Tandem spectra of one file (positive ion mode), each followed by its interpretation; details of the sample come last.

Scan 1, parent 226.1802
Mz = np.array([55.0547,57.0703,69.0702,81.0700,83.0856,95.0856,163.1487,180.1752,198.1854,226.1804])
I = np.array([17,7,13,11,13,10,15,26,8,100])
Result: The ion is C13H24NO2+. It comes off at 975 s.
Peaks:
  226.1804: C13H24NO2+ precursor
  198.1854: C12H24NO+ (loss of CO)
  180.1752: C12H22N+ (loss of CH2O2)
  163.1487: C12H19+ (loss of CH5NO2)
  95.0856: C7H11+
  83.0856: C6H11+
  81.0700: C6H9+
  69.0702: C5H9+
  57.0703: C4H9+
  55.0547: C4H7+

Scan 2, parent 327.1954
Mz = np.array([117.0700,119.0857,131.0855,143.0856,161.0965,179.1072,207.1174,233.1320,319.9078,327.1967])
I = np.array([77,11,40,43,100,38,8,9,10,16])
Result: The ion is C21H27O3+. It comes off at 1014 s.
Peaks:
  327.1967: C21H27O3+ precursor
  233.1320: C18H17+ (loss of C3H10O3)
  207.1174: C16H15+
  179.1072: C11H15O2+
  161.0965: C11H13O+
  143.0856: C11H11+
  131.0855: C10H11+
  119.0857: C9H11+
  117.0700: C9H9+

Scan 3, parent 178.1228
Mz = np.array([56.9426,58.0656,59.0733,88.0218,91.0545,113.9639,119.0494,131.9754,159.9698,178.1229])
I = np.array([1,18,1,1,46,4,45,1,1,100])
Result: The ion is C11H16NO+. It comes off at 143 s.
Peaks:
  178.1229: C11H16NO+ precursor
  119.0494: C8H7O+ (loss of C3H9N)
  91.0545: C7H7+ (loss of C4H9NO)
  58.0656: C3H8N+
Candidates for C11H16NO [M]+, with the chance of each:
  (3-formylphenyl)methyl-trimethylazanium, C[N+](C)(C)Cc1cccc(C=O)c1: 34%
  (2-formylphenyl)methyl-trimethylazanium, C[N+](C)(C)Cc1ccccc1C=O: 27%
  trimethyl(phenacyl)azanium, C[N+](C)(C)CC(=O)c1ccccc1: 16%
  (4-formylphenyl)methyl-trimethylazanium, C[N+](C)(C)Cc1ccc(C=O)cc1: 4%
  something else: 19%

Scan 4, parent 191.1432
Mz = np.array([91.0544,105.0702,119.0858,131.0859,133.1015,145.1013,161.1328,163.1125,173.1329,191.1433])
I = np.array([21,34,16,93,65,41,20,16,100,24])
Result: The ion is C13H19O+. It comes off at 994 s.
Peaks:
  191.1433: C13H19O+ precursor
  173.1329: C13H17+ (loss of H2O)
  163.1125: C11H15O+ (loss of C2H4)
  161.1328: C12H17+ (loss of CH2O)
  145.1013: C11H13+ (loss of C2H6O)
  133.1015: C10H13+ (loss of C3H6O)
  131.0859: C10H11+ (loss of C3H8O)
  119.0858: C9H11+ (loss of C4H8O)
  105.0702: C8H9+ (loss of C5H10O)
  91.0544: C7H7+

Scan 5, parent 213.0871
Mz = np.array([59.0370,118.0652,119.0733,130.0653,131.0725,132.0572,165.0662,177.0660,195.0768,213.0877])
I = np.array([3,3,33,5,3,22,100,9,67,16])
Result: [M+H]+ of C9H12N2O4; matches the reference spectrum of NC(CO)C(O)c1ccc([N+](=O)[O-])cc1. Belongs to Benzene and substituted derivatives. It comes off at 284 s.
Peaks:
  213.0877: C9H13N2O4+ precursor
  195.0768: C9H11N2O3+ (loss of H2O)
  177.0660: C9H9N2O2+ (loss of 2 H2O)
  165.0662: C8H9N2O2+ (loss of CH4O2)
  119.0733: C8H9N+•
  118.0652: C8H8N+ (loss of CH5NO4)

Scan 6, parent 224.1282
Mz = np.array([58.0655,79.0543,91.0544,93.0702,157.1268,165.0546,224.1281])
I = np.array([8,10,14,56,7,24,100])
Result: The ion is C12H18NO3+. It comes off at 132 s.
Peaks:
  224.1281: C12H18NO3+ precursor
  165.0546: C9H9O3+ (loss of C3H9N)
  93.0702: C7H9+
  91.0544: C7H7+
  79.0543: C6H7+
  58.0655: C3H8N+

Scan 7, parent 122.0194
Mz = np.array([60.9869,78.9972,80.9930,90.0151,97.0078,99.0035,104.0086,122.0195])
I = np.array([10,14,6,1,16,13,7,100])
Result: No annotation. It comes off at 85 s.

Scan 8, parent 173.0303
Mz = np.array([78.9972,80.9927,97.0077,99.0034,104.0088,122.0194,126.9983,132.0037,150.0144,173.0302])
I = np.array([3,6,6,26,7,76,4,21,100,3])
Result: No annotation. It comes off at 421 s.

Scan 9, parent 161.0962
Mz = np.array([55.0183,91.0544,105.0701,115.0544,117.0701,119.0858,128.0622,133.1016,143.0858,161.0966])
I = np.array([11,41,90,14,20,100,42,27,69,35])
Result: The ion is C11H13O+. It comes off at 1009 s.
Peaks:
  161.0966: C11H13O+ precursor
  143.0858: C11H11+ (loss of H2O)
  133.1016: C10H13+ (loss of CO)
  128.0622: C10H8+•
  119.0858: C9H11+ (loss of C2H2O)
  117.0701: C9H9+ (loss of C2H4O)
  115.0544: C9H7+ (loss of C2H6O)
  105.0701: C8H9+ (loss of C3H4O)
  91.0544: C7H7+ (loss of C4H6O)
  55.0183: C3H3O+

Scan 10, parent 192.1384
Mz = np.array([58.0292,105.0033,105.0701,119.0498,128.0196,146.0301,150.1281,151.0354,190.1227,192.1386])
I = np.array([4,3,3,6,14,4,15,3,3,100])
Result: Likely formula C12H17NO ([M+H]+, ion C12H18NO+). It comes off at 1010 s.
Peaks:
  192.1386: C12H18NO+ precursor
  150.1281: C10H16N+ (loss of C2H2O)
  119.0498: C8H7O+ (loss of C4H11N)
  105.0701: C8H9+ (loss of C4H9NO)
  58.0292: C2H4NO+
Candidates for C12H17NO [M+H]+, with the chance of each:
  3-methyl-3-azatetracyclo[5.4.1.02,6.08,11]dodecan-4-one, CN1C(=O)CC2C3CC(C4CCC34)C21: 6%
  N-(2,6-Diethylphenyl)acetamide, CCc1cccc(CC)c1NC(C)=O: 4%
  DEET, CCN(CC)C(=O)c1cccc(C)c1: 3%
  something else: 87%

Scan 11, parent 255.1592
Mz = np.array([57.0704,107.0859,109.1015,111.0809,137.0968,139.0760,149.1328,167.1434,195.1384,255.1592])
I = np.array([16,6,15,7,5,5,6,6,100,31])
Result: Likely formula C14H22O4 ([M+H]+, ion C14H23O4+). It comes off at 1020 s.
Peaks:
  255.1592: C14H23O4+ precursor
  195.1384: C12H19O2+ (loss of C2H4O2)
  167.1434: C11H19O+ (loss of C3H4O3)
  149.1328: C11H17+
  139.0760: C8H11O2+
  137.0968: C9H13O+
  111.0809: C7H11O+
  109.1015: C8H13+
  107.0859: C8H11+
  57.0704: C4H9+

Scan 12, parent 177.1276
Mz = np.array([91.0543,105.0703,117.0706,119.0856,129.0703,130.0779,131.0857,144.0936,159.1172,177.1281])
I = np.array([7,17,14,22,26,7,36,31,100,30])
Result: Likely formula C12H16O ([M+H]+, ion C12H17O+). It comes off at 1027 s.
Peaks:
  177.1281: C12H17O+ precursor
  159.1172: C12H15+ (loss of H2O)
  144.0936: C11H12+•
  131.0857: C10H11+ (loss of C2H6O)
  129.0703: C10H9+ (loss of C2H8O)
  119.0856: C9H11+ (loss of C3H6O)
  117.0706: C9H9+ (loss of C3H8O)
  105.0703: C8H9+ (loss of C4H8O)
  91.0543: C7H7+ (loss of C5H10O)

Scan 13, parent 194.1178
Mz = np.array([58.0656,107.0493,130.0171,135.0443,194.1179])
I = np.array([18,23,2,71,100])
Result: Likely formula C11H16NO2 ([M]+, ion C11H16NO2+). It comes off at 550 s.
Peaks:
  194.1179: C11H16NO2+ precursor
  135.0443: C8H7O2+ (loss of C3H9N)
  107.0493: C7H7O+ (loss of C4H9NO)
  58.0656: C3H8N+
Candidates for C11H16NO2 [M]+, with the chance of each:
  (4-carboxyphenyl)methyl-trimethylazanium, C[N+](C)(C)Cc1ccc(C(=O)O)cc1: 52%
  (3-carboxyphenyl)methyl-trimethylazanium, C[N+](C)(C)Cc1cccc(C(=O)O)c1: 6%
  something else: 42%

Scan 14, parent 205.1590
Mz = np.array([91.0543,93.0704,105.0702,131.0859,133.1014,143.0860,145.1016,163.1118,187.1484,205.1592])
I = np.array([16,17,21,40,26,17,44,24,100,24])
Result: The ion is C14H21O+. It comes off at 1018 s.
Peaks:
  205.1592: C14H21O+ precursor
  187.1484: C14H19+ (loss of H2O)
  163.1118: C11H15O+ (loss of C3H6)
  145.1016: C11H13+ (loss of C3H8O)
  143.0860: C11H11+ (loss of C3H10O)
  133.1014: C10H13+ (loss of C4H8O)
  131.0859: C10H11+ (loss of C4H10O)
  105.0702: C8H9+
  93.0704: C7H9+
  91.0543: C7H7+
Candidates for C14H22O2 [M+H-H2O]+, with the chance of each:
  1-[3-(2-hydroxy-2-methylpropyl)phenyl]-2-methylpropan-2-ol, CC(C)(O)Cc1cccc(CC(C)(C)O)c1: 6%
  1-[4-(2-hydroxy-2-methylpropyl)phenyl]-2-methylpropan-2-ol, CC(C)(O)Cc1ccc(CC(C)(C)O)cc1: 4%
  1-[4-(1-hydroxy-2-methylpropyl)phenyl]-2-methylpropan-1-ol, CC(C)C(O)c1ccc(C(O)C(C)C)cc1: 3%
  something else: 87%

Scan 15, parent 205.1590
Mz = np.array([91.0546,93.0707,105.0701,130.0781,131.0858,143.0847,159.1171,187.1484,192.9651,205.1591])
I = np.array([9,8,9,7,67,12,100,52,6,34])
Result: The ion is C14H21O+. It comes off at 987 s.
Peaks:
  205.1591: C14H21O+ precursor
  187.1484: C14H19+ (loss of H2O)
  159.1171: C12H15+ (loss of C2H6O)
  131.0858: C10H11+ (loss of C4H10O)
  105.0701: C8H9+
  93.0707: C7H9+
  91.0546: C7H7+

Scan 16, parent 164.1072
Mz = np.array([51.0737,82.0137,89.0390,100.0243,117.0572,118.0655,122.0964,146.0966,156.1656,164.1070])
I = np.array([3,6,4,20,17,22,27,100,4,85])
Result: Likely formula C10H13NO ([M+H]+, ion C10H14NO+). It comes off at 1020 s.
Peaks:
  164.1070: C10H14NO+ precursor
  146.0966: C10H12N+ (loss of H2O)
  122.0964: C8H12N+ (loss of C2H2O)
  118.0655: C8H8N+ (loss of C2H6O)
  117.0572: C8H7N+•

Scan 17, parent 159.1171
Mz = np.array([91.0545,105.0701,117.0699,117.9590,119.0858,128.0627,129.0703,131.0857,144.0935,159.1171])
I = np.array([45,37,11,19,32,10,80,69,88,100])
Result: The ion is C12H15+. It comes off at 1027 s.
Peaks:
  159.1171: C12H15+ precursor
  144.0935: C11H12+•
  131.0857: C10H11+ (loss of C2H4)
  129.0703: C10H9+ (loss of C2H6)
  119.0858: C9H11+ (loss of C3H4)
  117.0699: C9H9+ (loss of C3H6)
  105.0701: C8H9+ (loss of C4H6)
  91.0545: C7H7+ (loss of C5H8)

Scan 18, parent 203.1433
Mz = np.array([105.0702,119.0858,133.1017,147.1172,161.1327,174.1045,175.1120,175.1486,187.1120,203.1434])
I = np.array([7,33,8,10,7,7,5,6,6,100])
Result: The ion is C14H19O+. It comes off at 1040 s.
Peaks:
  203.1434: C14H19O+ precursor
  187.1120: C13H15O+ (loss of CH4)
  175.1486: C13H19+ (loss of CO)
  175.1120: C12H15O+ (loss of C2H4)
  174.1045: C12H14O+•
  161.1327: C12H17+ (loss of C2H2O)
  147.1172: C11H15+ (loss of C3H4O)
  133.1017: C10H13+ (loss of C4H6O)
  119.0858: C9H11+ (loss of C5H8O)
  105.0702: C8H9+ (loss of C6H10O)

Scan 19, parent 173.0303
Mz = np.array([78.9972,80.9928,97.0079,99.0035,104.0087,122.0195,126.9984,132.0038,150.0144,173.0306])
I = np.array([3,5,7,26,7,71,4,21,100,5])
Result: No annotation. It comes off at 873 s.

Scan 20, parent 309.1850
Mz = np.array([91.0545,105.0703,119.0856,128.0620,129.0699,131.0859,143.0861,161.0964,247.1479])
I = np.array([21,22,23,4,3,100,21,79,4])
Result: Likely formula C21H24O2 ([M+H]+, ion C21H25O2+). It comes off at 1008 s.
Peaks:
  161.0964: C11H13O+
  143.0861: C11H11+
  131.0859: C10H11+
  119.0856: C9H11+
  105.0703: C8H9+
  91.0545: C7H7+

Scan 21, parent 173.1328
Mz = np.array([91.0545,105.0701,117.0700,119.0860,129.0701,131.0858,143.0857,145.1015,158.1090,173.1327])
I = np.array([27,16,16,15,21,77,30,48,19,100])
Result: The ion is C13H17+. It comes off at 1051 s.
Peaks:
  173.1327: C13H17+ precursor
  158.1090: C12H14+•
  145.1015: C11H13+ (loss of C2H4)
  143.0857: C11H11+ (loss of C2H6)
  131.0858: C10H11+ (loss of C3H6)
  129.0701: C10H9+ (loss of C3H8)
  119.0860: C9H11+ (loss of C4H6)
  117.0700: C9H9+ (loss of C4H8)
  105.0701: C8H9+ (loss of C5H8)
  91.0545: C7H7+ (loss of C6H10)

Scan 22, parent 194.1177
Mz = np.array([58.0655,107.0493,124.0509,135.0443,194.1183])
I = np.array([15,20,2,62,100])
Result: Likely formula C11H16NO2 ([M]+, ion C11H16NO2+). It comes off at 274 s.
Peaks:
  194.1183: C11H16NO2+ precursor
  135.0443: C8H7O2+ (loss of C3H9N)
  107.0493: C7H7O+ (loss of C4H9NO)
  58.0655: C3H8N+
Candidates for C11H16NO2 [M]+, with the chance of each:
  (4-carboxyphenyl)methyl-trimethylazanium, C[N+](C)(C)Cc1ccc(C(=O)O)cc1: 52%
  (3-carboxyphenyl)methyl-trimethylazanium, C[N+](C)(C)Cc1cccc(C(=O)O)c1: 6%
  something else: 42%

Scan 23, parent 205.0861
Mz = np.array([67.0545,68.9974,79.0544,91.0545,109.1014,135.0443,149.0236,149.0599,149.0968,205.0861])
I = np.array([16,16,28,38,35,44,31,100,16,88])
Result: The ion is C12H13O3+. It comes off at 850 s.
Peaks:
  205.0861: C12H13O3+ precursor
  149.0968: C10H13O+ (loss of C2O2)
  149.0599: C9H9O2+ (loss of C3H4O)
  149.0236: C8H5O3+ (loss of C4H8)
  135.0443: C8H7O2+ (loss of C4H6O)
  91.0545: C7H7+
  79.0544: C6H7+
  68.9974: C3HO2+
  67.0545: C5H7+

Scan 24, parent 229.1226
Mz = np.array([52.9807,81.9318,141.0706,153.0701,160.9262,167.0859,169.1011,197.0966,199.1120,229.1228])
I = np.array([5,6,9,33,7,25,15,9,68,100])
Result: The ion is C15H17O2+. It comes off at 1050 s.
Peaks:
  229.1228: C15H17O2+ precursor
  199.1120: C14H15O+ (loss of CH2O)
  197.0966: C14H13O+ (loss of CH4O)
  169.1011: C13H13+ (loss of C2H4O2)
  167.0859: C13H11+ (loss of C2H6O2)
  153.0701: C12H9+ (loss of C3H8O2)
  141.0706: C11H9+ (loss of C4H8O2)

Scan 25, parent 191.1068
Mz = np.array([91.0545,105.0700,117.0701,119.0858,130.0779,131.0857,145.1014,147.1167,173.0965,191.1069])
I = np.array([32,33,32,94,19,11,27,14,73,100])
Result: Likely formula C12H14O2 ([M+H]+, ion C12H15O2+). It comes off at 1033 s.
Peaks:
  191.1069: C12H15O2+ precursor
  173.0965: C12H13O+ (loss of H2O)
  147.1167: C11H15+ (loss of CO2)
  145.1014: C11H13+ (loss of CH2O2)
  131.0857: C10H11+ (loss of C2H4O2)
  130.0779: C10H10+•
  119.0858: C9H11+ (loss of C3H4O2)
  117.0701: C9H9+ (loss of C3H6O2)
  105.0700: C8H9+ (loss of C4H6O2)
  91.0545: C7H7+

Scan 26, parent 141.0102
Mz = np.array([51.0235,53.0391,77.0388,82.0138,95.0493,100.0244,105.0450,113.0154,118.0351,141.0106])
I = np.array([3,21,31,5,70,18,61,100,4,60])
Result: Likely formula C7H5ClO ([M+H]+, ion C7H6ClO+). Likely class: Benzene and substituted derivatives. It comes off at 402 s.
Peaks:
  141.0106: C7H6ClO+ precursor
  113.0154: C6H6Cl+ (loss of CO)
  77.0388: C6H5+ (loss of CHClO)
  53.0391: C4H5+ (loss of C3HClO)
Candidates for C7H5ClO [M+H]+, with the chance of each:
  4-Chlorobenzaldehyde, O=Cc1ccc(Cl)cc1: 24%
  2-Chlorobenzaldehyde, O=Cc1ccccc1Cl: 13%
  3-chlorobenzaldehyde, O=Cc1cccc(Cl)c1: 10%
  something else: 53%

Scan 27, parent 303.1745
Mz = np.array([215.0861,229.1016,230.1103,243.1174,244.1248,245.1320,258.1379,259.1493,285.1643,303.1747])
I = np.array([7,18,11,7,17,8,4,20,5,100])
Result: The ion is C22H23O+. It comes off at 1031 s.
Peaks:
  303.1747: C22H23O+ precursor
  285.1643: C22H21+ (loss of H2O)
  259.1493: C20H19+ (loss of C2H4O)
  244.1248: C19H16+•
  243.1174: C19H15+ (loss of C3H8O)
  230.1103: C18H14+•
  229.1016: C18H13+ (loss of C4H10O)
  215.0861: C17H11+ (loss of C5H12O)

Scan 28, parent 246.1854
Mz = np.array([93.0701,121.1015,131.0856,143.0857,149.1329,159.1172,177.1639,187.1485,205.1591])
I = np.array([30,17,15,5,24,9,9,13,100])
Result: The ion is C16H24NO+. It comes off at 1029 s.
Peaks:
  205.1591: C14H21O+ (loss of C2H3N)
  187.1485: C14H19+ (loss of C2H5NO)
  177.1639: C13H21+ (loss of C3H3NO)
  159.1172: C12H15+ (loss of C4H9NO)
  149.1329: C11H17+ (loss of C5H7NO)
  143.0857: C11H11+
  131.0856: C10H11+
  121.1015: C9H13+
  93.0701: C7H9+

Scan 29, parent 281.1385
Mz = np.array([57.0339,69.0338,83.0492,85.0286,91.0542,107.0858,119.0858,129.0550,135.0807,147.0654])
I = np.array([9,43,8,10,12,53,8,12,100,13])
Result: The ion is C15H21O5+. It comes off at 1047 s.
Peaks:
  147.0654: C6H11O4+
  135.0807: C9H11O+
  129.0550: C6H9O3+
  119.0858: C9H11+
  107.0858: C8H11+
  91.0542: C7H7+
  85.0286: C4H5O2+
  83.0492: C5H7O+
  69.0338: C4H5O+
  57.0339: C3H5O+
Candidates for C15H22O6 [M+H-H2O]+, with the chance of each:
  Cc1ccc(C2OC(CO)C(O)C(C(O)CO)O2)cc1C: 27%
  Cc1ccc(C2OCC(O)C(C(O)C(O)CO)O2)cc1C: 9%
  Cc1ccc(C2OCC(O)C(C(O)C(O)CO)O2)c(C)c1: 7%
  something else: 57%

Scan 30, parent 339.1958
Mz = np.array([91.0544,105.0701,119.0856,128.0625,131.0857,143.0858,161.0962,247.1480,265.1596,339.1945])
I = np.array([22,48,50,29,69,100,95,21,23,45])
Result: The ion is C22H27O3+. Likely class: Benzene and substituted derivatives. It comes off at 1035 s.
Peaks:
  339.1945: C22H27O3+ precursor
  265.1596: C19H21O+ (loss of C3H6O2)
  247.1480: C19H19+ (loss of C3H8O3)
  161.0962: C11H13O+
  143.0858: C11H11+
  131.0857: C10H11+
  128.0625: C10H8+•
  119.0856: C9H11+
  105.0701: C8H9+
  91.0544: C7H7+

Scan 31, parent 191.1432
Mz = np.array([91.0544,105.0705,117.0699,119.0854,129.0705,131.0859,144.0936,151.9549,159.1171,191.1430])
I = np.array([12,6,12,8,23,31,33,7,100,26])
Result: The ion is C13H19O+. It comes off at 1021 s.
Peaks:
  191.1430: C13H19O+ precursor
  159.1171: C12H15+ (loss of CH4O)
  144.0936: C11H12+•
  131.0859: C10H11+ (loss of C3H8O)
  129.0705: C10H9+ (loss of C3H10O)
  119.0854: C9H11+ (loss of C4H8O)
  117.0699: C9H9+ (loss of C4H10O)
  105.0705: C8H9+ (loss of C5H10O)
  91.0544: C7H7+

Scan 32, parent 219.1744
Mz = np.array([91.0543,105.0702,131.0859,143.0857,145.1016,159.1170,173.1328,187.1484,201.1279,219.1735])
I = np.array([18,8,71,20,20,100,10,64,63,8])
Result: The ion is C15H23O+. It comes off at 1055 s.
Peaks:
  219.1735: C15H23O+ precursor
  187.1484: C14H19+ (loss of CH4O)
  173.1328: C13H17+ (loss of C2H6O)
  159.1170: C12H15+ (loss of C3H8O)
  145.1016: C11H13+ (loss of C4H10O)
  131.0859: C10H11+ (loss of C5H12O)
  105.0702: C8H9+
  91.0543: C7H7+

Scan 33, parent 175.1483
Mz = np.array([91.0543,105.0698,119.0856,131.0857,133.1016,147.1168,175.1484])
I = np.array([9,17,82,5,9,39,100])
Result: The ion is C13H19+. It comes off at 1031 s.
Peaks:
  175.1484: C13H19+ precursor
  147.1168: C11H15+ (loss of C2H4)
  133.1016: C10H13+ (loss of C3H6)
  131.0857: C10H11+ (loss of C3H8)
  119.0856: C9H11+ (loss of C4H8)
  105.0698: C8H9+ (loss of C5H10)
  91.0543: C7H7+ (loss of C6H12)

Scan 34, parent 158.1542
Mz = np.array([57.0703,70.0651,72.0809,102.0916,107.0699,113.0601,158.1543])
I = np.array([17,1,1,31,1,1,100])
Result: Likely formula C9H19NO ([M+H]+, ion C9H20NO+). It comes off at 1019 s.
Peaks:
  158.1543: C9H20NO+ precursor
  102.0916: C5H12NO+ (loss of C4H8)
  57.0703: C4H9+

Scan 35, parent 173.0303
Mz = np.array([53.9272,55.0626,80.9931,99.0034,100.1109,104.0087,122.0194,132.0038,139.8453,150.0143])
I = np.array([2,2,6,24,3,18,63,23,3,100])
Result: Unknown. It comes off at 713 s.

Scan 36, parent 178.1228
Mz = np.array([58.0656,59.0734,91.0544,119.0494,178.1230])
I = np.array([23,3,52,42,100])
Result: The ion is C11H16NO+. It comes off at 254 s.
Peaks:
  178.1230: C11H16NO+ precursor
  119.0494: C8H7O+ (loss of C3H9N)
  91.0544: C7H7+ (loss of C4H9NO)
  58.0656: C3H8N+
Candidates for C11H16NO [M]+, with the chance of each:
  (3-formylphenyl)methyl-trimethylazanium, C[N+](C)(C)Cc1cccc(C=O)c1: 34%
  (2-formylphenyl)methyl-trimethylazanium, C[N+](C)(C)Cc1ccccc1C=O: 27%
  trimethyl(phenacyl)azanium, C[N+](C)(C)CC(=O)c1ccccc1: 16%
  (4-formylphenyl)methyl-trimethylazanium, C[N+](C)(C)Cc1ccc(C=O)cc1: 4%
  something else: 19%

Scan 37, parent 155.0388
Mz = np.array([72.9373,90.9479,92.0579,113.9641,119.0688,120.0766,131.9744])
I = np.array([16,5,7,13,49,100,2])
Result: Unassigned. It comes off at 404 s.

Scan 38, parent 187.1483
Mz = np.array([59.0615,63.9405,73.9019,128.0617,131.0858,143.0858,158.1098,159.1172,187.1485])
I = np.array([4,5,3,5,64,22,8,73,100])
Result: The ion is C14H19+. It comes off at 1056 s.
Peaks:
  187.1485: C14H19+ precursor
  159.1172: C12H15+ (loss of C2H4)
  158.1098: C12H14+•
  143.0858: C11H11+ (loss of C3H8)
  131.0858: C10H11+ (loss of C4H8)

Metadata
Organism or sample type: Camellia sinensis
Acquired on: Thermo Q-Exactive Focus
Run details: material: dark tea leaves
Data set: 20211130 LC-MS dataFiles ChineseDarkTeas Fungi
